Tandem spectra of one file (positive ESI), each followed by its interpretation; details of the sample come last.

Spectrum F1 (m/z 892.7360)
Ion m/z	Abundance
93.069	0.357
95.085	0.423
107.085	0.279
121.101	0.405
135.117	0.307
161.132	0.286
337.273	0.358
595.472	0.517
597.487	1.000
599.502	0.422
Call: triacylglycerol; TG 54:8; C57H94O6; [M+NH4]+. Observed at 26.1 min.
Peak formulas, by exact mass: 599.502: C39H67O4+; 597.487: C39H65O4+; 595.472: C39H63O4+; 337.273: C21H37O3+; 161.132: C12H17+; 135.117: C10H15+; 121.101: C9H13+; 107.085: C8H11+; 95.085: C7H11+; 93.069: C7H9+

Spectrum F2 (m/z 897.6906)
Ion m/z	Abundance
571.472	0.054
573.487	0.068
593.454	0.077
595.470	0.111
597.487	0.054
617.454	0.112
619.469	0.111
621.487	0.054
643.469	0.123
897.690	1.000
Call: C57H94NaO6+; most likely C57H94O6 as [M+Na]+. No structure assigned. Class: Glycerolipids. Confidence 0.94. Observed at 26.2 min.
Peak formulas, by exact mass: 897.690: precursor; 621.487: C41H65O4+; 597.487: C39H65O4+; 573.487: C37H65O4+; 571.472: C37H63O4+

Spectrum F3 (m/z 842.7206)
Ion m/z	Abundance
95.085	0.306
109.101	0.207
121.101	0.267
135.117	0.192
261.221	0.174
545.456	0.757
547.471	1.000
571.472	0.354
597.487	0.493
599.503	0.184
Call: Level 3: TG 50:5 | C53H92O6 | [M+NH4]+. Sum composition; the individual chains are not resolved. Observed at 26.3 min.
Peak formulas, by exact mass: 599.503: C39H67O4+; 597.487: C39H65O4+; 571.472: C37H63O4+; 547.471: C35H63O4+; 545.456: C35H61O4+; 261.221: C18H29O+; 135.117: C10H15+; 121.101: C9H13+; 109.101: C8H13+; 95.085: C7H11+

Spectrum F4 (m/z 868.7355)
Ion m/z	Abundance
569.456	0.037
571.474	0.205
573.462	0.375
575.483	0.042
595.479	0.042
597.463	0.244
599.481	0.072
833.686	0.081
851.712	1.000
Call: Tentative composition C55H98NO6+. Observed at 26.4 min.
Peak formulas, by exact mass: 851.712: C55H95O6+

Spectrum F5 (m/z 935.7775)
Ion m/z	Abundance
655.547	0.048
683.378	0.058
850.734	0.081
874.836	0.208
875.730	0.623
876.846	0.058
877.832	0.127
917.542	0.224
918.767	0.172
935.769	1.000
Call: Unassigned. Observed at 26.4 min.

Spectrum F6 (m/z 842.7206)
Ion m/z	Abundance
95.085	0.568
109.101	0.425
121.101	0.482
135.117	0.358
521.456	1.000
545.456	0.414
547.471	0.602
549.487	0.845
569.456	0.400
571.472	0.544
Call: Lipid: TG 50:5 (C53H92O6, [M+NH4]+). Only the total of carbons and double bonds is known. Observed at 26.5 min.
Peak formulas, by exact mass: 571.472: C37H63O4+; 569.456: C37H61O4+; 549.487: C35H65O4+; 547.471: C35H63O4+; 545.456: C35H61O4+; 521.456: C33H61O4+; 135.117: C10H15+; 121.101: C9H13+; 109.101: C8H13+; 95.085: C7H11+

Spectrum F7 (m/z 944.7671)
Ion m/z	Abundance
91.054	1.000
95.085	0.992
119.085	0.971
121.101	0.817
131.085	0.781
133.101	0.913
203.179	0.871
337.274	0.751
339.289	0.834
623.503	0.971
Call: triacylglycerol; TG 58:10; C61H98O6; [M+NH4]+. Observed at 26.6 min.
Peak formulas, by exact mass: 623.503: C41H67O4+; 339.289: C21H39O3+; 337.274: C21H37O3+; 203.179: C15H23+; 133.101: C10H13+; 131.085: C10H11+; 121.101: C9H13+; 119.085: C9H11+; 95.085: C7H11+; 91.054: C7H7+

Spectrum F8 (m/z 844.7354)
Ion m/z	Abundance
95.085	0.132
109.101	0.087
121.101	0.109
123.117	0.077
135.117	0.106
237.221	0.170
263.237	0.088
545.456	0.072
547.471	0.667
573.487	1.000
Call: [M+NH4]+ of TG 50:4, C53H94O6 (rule-based lipid annotation). Observed at 26.6 min.
Peak formulas, by exact mass: 573.487: C37H65O4+; 547.471: C35H63O4+; 545.456: C35H61O4+; 263.237: C18H31O+; 237.221: C16H29O+; 135.117: C10H15+; 123.117: C9H15+; 121.101: C9H13+; 109.101: C8H13+; 95.085: C7H11+

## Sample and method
Organism or sample type: Homo sapiens
Instrument: LTQ Velos ETD
Study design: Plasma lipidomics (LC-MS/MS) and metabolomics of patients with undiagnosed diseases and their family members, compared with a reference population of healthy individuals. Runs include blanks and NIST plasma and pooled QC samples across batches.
Clinical group: undiagnosed disease network participant (proband or relative)
Method: LC-MS/MS lipidomics, positive mode
Material: blood plasma
Study: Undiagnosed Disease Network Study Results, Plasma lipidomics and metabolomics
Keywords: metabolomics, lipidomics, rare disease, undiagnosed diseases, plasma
